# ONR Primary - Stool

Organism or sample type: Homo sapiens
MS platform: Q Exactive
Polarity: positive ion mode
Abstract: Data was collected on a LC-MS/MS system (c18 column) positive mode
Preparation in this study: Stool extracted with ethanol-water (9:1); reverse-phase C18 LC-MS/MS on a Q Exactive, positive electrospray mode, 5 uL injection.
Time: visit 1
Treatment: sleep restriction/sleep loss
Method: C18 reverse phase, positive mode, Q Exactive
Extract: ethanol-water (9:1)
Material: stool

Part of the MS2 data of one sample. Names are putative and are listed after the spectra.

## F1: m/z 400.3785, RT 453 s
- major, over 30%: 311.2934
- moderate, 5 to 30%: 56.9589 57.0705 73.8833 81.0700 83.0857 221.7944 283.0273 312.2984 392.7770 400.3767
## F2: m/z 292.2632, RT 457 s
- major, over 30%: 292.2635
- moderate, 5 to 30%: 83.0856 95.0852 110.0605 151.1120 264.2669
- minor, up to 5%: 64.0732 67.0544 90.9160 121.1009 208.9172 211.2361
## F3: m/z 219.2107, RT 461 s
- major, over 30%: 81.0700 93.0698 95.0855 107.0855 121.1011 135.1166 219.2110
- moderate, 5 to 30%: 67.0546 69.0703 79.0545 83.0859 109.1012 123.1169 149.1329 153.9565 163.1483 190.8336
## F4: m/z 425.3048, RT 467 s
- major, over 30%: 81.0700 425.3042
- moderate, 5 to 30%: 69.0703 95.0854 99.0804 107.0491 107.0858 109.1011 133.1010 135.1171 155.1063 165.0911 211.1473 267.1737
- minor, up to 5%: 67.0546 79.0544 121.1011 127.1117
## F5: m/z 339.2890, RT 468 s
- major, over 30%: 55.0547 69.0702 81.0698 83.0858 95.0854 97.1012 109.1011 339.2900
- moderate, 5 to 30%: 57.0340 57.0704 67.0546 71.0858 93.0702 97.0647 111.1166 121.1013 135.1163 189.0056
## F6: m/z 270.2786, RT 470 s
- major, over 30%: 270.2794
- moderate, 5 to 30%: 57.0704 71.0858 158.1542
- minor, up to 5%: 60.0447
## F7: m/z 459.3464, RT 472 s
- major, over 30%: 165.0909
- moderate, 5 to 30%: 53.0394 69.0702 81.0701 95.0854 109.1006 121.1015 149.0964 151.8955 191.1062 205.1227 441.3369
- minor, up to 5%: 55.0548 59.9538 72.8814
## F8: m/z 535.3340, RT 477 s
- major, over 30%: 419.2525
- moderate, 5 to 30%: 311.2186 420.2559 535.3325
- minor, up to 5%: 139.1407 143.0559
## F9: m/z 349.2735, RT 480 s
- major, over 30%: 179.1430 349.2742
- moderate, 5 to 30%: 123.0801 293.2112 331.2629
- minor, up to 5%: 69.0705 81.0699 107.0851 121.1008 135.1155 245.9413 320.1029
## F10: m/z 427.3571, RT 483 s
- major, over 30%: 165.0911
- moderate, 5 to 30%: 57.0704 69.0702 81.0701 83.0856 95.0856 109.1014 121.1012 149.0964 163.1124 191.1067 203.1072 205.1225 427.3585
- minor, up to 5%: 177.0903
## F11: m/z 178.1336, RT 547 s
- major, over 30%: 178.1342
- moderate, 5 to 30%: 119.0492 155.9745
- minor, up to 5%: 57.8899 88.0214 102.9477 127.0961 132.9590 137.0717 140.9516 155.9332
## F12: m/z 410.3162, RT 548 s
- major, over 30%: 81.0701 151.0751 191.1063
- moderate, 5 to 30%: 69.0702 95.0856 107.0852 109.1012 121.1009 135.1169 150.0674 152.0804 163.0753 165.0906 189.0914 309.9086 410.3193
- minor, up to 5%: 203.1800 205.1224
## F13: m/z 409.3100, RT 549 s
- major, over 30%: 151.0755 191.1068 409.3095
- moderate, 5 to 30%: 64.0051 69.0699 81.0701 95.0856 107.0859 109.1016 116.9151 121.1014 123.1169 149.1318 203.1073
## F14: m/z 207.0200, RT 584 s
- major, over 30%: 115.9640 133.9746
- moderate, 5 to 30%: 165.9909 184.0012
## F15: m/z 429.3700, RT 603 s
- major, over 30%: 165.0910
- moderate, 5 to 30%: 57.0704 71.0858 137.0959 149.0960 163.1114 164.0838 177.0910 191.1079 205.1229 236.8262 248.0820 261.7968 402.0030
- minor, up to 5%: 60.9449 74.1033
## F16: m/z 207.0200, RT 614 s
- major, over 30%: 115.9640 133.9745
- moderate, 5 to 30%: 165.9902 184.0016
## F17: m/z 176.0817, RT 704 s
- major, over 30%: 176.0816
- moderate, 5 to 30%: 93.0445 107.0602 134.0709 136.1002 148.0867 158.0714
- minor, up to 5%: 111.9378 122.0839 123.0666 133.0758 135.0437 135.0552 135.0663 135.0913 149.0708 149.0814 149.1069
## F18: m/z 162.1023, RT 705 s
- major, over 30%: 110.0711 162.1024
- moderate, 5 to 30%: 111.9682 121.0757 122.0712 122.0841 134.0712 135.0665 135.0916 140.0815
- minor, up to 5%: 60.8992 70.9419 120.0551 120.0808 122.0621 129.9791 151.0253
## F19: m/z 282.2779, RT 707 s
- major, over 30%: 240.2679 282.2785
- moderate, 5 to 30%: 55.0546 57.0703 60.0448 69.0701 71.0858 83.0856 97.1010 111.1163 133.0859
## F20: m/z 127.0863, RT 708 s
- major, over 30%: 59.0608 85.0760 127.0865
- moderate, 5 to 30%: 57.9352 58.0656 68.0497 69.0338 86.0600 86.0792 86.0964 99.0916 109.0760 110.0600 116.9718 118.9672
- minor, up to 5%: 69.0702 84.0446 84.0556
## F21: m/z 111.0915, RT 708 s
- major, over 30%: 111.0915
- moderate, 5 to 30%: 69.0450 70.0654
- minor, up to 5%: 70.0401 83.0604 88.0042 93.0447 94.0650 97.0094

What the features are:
F1 (400.3785): The ion is C24H50NO3+.
Peak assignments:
  400.3767 C24H50NO3+ (precursor)
  311.2934 C20H39O2+ loss of C4H11NO
  83.0857 C6H11+
  81.0700 C6H9+
  57.0705 C4H9+
Chance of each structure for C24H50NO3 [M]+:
  0.42 2-hydroxyethyl-dimethyl-(2-octadecanoyloxyethyl)azanium, CCCCCCCCCCCCCCCCCC(=O)OCC[N+](C)(C)CCO
  0.58 other
F2 (292.2632): The ion is C19H34NO+. Confidence 0.98.
Peak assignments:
  292.2635 C19H34NO+ (precursor)
  151.1120 C10H15O+
  121.1009 C9H13+
  110.0605 C6H8NO+
  95.0852 C7H11+
  83.0856 C6H11+
  67.0544 C5H7+
Chance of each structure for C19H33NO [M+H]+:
  0.17 Mycalazal 14, CCCCCCCCCCCCCCc1ccc(C=O)[nH]1
  0.04 4-tetradecyl-1H-pyrrole-2-carbaldehyde, CCCCCCCCCCCCCCc1c[nH]c(C=O)c1
  0.79 other
F3 (219.2107): The ion is C16H27+.
Peak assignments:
  219.2110 C16H27+ (precursor)
  163.1483 C12H19+ loss of C4H8
  149.1329 C11H17+ loss of C5H10
  135.1166 C10H15+ loss of C6H12
  123.1169 C9H15+ loss of C7H12
  121.1011 C9H13+ loss of C7H14
  109.1012 C8H13+
  107.0855 C8H11+
  95.0855 C7H11+
  93.0698 C7H9+
  83.0859 C6H11+
  81.0700 C6H9+
  79.0545 C6H7+
  69.0703 C5H9+
  67.0546 C5H7+
F4 (425.3048): The ion is C28H41O3+. Class: Steroids and steroid derivatives. Confidence 1.00.
Peak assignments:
  425.3042 C28H41O3+ (precursor)
  267.1737 C19H23O+
  211.1473 C16H19+
  165.0911 C10H13O2+
  155.1063 C9H15O2+
  135.1171 C10H15+
  133.1010 C10H13+
  127.1117 C8H15O+
  121.1011 C9H13+
  109.1011 C8H13+
  107.0858 C8H11+
  107.0491 C7H7O+
  99.0804 C6H11O+
  95.0854 C7H11+
  81.0700 C6H9+
  79.0544 C6H7+
  69.0703 C5H9+
  67.0546 C5H7+
F5 (339.2890): C21H39O3+; most likely C21H40O4 as [M+H-H2O]+. No structure assigned. Confidence 0.97.
Peak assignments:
  339.2900 C21H39O3+ (precursor)
  135.1163 C10H15+
  121.1013 C9H13+
  111.1166 C8H15+
  109.1011 C8H13+
  97.1012 C7H13+
  97.0647 C6H9O+
  95.0854 C7H11+
  93.0702 C7H9+
  83.0858 C6H11+
  81.0698 C6H9+
  71.0858 C5H11+
  69.0702 C5H9+
  67.0546 C5H7+
  57.0704 C4H9+
  57.0340 C3H5O+
  55.0547 C4H7+
F6 (270.2786): C17H36NO+; most likely C17H35NO as [M+H]+. No structure assigned.
Peak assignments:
  270.2794 C17H36NO+ (precursor)
  158.1542 C9H20NO+
  71.0858 C5H11+
  60.0447 C2H6NO+
  57.0704 C4H9+
Chance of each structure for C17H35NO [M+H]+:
  0.28 N,N-bis(2-ethylhexyl)formamide, CCCCC(CC)CN(C=O)CC(CC)CCCC
  0.06 N,N-dioctylformamide, CCCCCCCCN(C=O)CCCCCCCC
  0.04 N-octylnonanamide, CCCCCCCCNC(=O)CCCCCCCC
  0.62 other
F7 (459.3464): The ion is C29H47O4+. Confidence 1.00.
Peak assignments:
  441.3369 C29H45O3+ loss of H2O
  205.1227 C13H17O2+
  191.1062 C12H15O2+
  165.0909 C10H13O2+
  149.0964 C10H13O+
  121.1015 C9H13+
  109.1006 C8H13+
  95.0854 C7H11+
  81.0701 C6H9+
  69.0702 C5H9+
  55.0548 C4H7+
  53.0394 C4H5+
F8 (535.3340): No annotation.
F9 (349.2735): The ion is C22H37O3+. Confidence 0.99.
Peak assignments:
  349.2742 C22H37O3+ (precursor)
  331.2629 C22H35O2+ loss of H2O
  293.2112 C18H29O3+ loss of C4H8
  179.1430 C12H19O+
  123.0801 C8H11O+
  121.1008 C9H13+
  107.0851 C8H11+
  81.0699 C6H9+
  69.0705 C5H9+
F10 (427.3571): The ion is C29H47O2+. Class: Prenol lipids.
Peak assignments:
  427.3585 C29H47O2+ (precursor)
  205.1225 C13H17O2+
  203.1072 C13H15O2+
  191.1067 C12H15O2+
  177.0903 C11H13O2+
  165.0911 C10H13O2+
  163.1124 C11H15O+
  149.0964 C10H13O+
  121.1012 C9H13+
  109.1014 C8H13+
  95.0856 C7H11+
  83.0856 C6H11+
  81.0701 C6H9+
  69.0702 C5H9+
  57.0704 C4H9+
F11 (178.1336): Unassigned.
F12 (410.3162): Precursor ion composition C28H42O2+; no structure assigned.
Peak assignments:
  410.3193 C28H42O2+ (precursor)
  205.1224 C13H17O2+
  203.1800 C15H23+
  191.1063 C12H15O2+
  189.0914 C12H13O2+
  165.0906 C10H13O2+
  163.0753 C10H11O2+
  151.0751 C9H11O2+
  150.0674 C9H10O2+•
  135.1169 C10H15+
  121.1009 C9H13+
  109.1012 C8H13+
  107.0852 C8H11+
  95.0856 C7H11+
  81.0701 C6H9+
  69.0702 C5H9+
F13 (409.3100): The ion is C28H41O2+.
Peak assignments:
  409.3095 C28H41O2+ (precursor)
  203.1073 C13H15O2+
  191.1068 C12H15O2+
  151.0755 C9H11O2+
  149.1318 C11H17+
  123.1169 C9H15+
  121.1014 C9H13+
  109.1016 C8H13+
  107.0859 C8H11+
  95.0856 C7H11+
  81.0701 C6H9+
  69.0699 C5H9+
F14 (207.0200): Unassigned.
F15 (429.3700): The ion is C29H49O2+. Class: Prenol lipids. Confidence 0.98.
Peak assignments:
  205.1229 C13H17O2+
  177.0910 C11H13O2+
  165.0910 C10H13O2+
  163.1114 C11H15O+
  149.0960 C10H13O+
  137.0959 C9H13O+
  71.0858 C5H11+
  57.0704 C4H9+
Chance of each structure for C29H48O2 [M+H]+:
  0.26 Cc1c(C)c2c(c(C)c1O)CCC(C)(C=CCC(C)CCCC(C)CCCC(C)C)O2
  0.74 other
F16 (207.0200): No confident match or formula.
F17 (176.0817): The ion is C9H10N3O+. Confidence 0.99.
Peak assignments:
  176.0816 C9H10N3O+ (precursor)
  158.0714 C9H8N3+ loss of H2O
  149.0708 C8H9N2O+ loss of HCN
  148.0867 C8H10N3+ loss of CO
  135.0552 C7H7N2O+ loss of C2H3N
  134.0709 C7H8N3+ loss of C2H2O
  133.0758 C8H9N2+ loss of HNCO
  122.0839 C7H10N2+•
  107.0602 C6H7N2+ loss of C3H3NO
  93.0445 C5H5N2+ loss of C4H5NO
F18 (162.1023): The ion is C9H12N3+.
Peak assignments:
  162.1024 C9H12N3+ (precursor)
  135.0916 C8H11N2+ loss of HCN
  134.0712 C7H8N3+ loss of C2H4
  122.0841 C7H10N2+•
  122.0712 C6H8N3+ loss of C3H4
  121.0757 C7H9N2+ loss of C2H3N
  120.0808 C8H10N+ loss of CH2N2
  120.0551 C6H6N3+ loss of C3H6
  110.0711 C5H8N3+ loss of C4H4
F19 (282.2779): The ion is C18H36NO+.
Peak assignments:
  282.2785 C18H36NO+ (precursor)
  240.2679 C16H34N+ loss of C2H2O
  111.1163 C8H15+
  97.1010 C7H13+
  83.0856 C6H11+
  71.0858 C5H11+
  69.0701 C5H9+
  60.0448 C2H6NO+
  57.0703 C4H9+
  55.0546 C4H7+
Chance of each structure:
  0.44 N-[(E)-hexadec-2-enyl]acetamide, CCCCCCCCCCCCCC=CCNC(C)=O as [M+H]+
  0.08 N-[(2S,3R)-3-hydroxyhexadecan-2-yl]acetamide, CCCCCCCCCCCCCC(O)C(C)NC(C)=O as [M+H-H2O]+
  0.48 other
F20 (127.0863): C6H11N2O+; most likely C6H10N2O as [M+H]+. No structure assigned. Confidence 0.90.
Peak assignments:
  127.0865 C6H11N2O+ (precursor)
  110.0600 C6H8NO+ loss of NH3
  109.0760 C6H9N2+ loss of H2O
  99.0916 C5H11N2+ loss of CO
  86.0600 C4H8NO+ loss of C2H3N
  85.0760 C4H9N2+ loss of C2H2O
  84.0446 C4H6NO+ loss of C2H5N
  69.0702 C5H9+ loss of CH2N2O
  69.0338 C4H5O+ loss of C2H6N2
  68.0497 C4H6N+ loss of C2H5NO
  59.0608 C2H7N2+ loss of C4H4O
  58.0656 C3H8N+ loss of C3H3NO
Chance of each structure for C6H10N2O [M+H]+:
  0.45 2,4-dimethyl-4,5-dihydro-1H-pyrimidin-6-one, CC1=NC(C)CC(=O)N1
  0.06 2-methyl-1,4,5,6-tetrahydro-1,3-diazepin-7-one, CC1=NCCCC(=O)N1
  0.49 other
F21 (111.0915): The ion is C6H11N2+. Confidence 1.00.
Peak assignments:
  111.0915 C6H11N2+ (precursor)
  94.0650 C6H8N+ loss of NH3
  83.0604 C4H7N2+ loss of C2H4
  70.0654 C4H8N+ loss of C2H3N
  69.0450 C3H5N2+ loss of C3H6
